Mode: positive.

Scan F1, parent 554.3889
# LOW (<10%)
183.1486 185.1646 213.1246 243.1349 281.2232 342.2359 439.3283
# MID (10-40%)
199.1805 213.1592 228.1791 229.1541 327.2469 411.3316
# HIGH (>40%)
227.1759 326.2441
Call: C28H52N5O6+; most likely C28H51N5O6 as [M+H]+. No structure assigned. Retention 6.0 min.

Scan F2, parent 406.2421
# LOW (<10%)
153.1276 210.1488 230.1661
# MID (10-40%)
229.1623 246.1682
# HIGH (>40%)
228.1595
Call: C19H36NO8+; most likely C19H35NO8 as [M+H]+. No structure assigned. Retention 6.0 min.

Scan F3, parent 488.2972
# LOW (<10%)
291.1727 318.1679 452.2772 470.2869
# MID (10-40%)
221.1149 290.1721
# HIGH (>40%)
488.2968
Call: C26H43NNaO6+; most likely C26H43NO6 as [M+Na]+. No structure assigned. Retention 9.3 min.
Possible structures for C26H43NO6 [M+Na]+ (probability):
  CCC=C(OC)C(=O)NC(C)C=C(C)C=C(C)C(O)C(O)CC(C)C1OC(=O)C(C)CC1C (in silico), p=0.07
  CCC(C=CC(N)=O)=CCCC(C)(O)CC(C)C1CC(=O)C(C)C2(CC(O)C(C)C(C)O2)O1 (in silico), p=0.03
  not listed, p=0.90

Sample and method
Source: Sorangium cellulosum
Acquired on: maXis 4G
Sample metadata: medium: A medium; extract: culture extract; strain: So ce38; method: SPL-MS2
Data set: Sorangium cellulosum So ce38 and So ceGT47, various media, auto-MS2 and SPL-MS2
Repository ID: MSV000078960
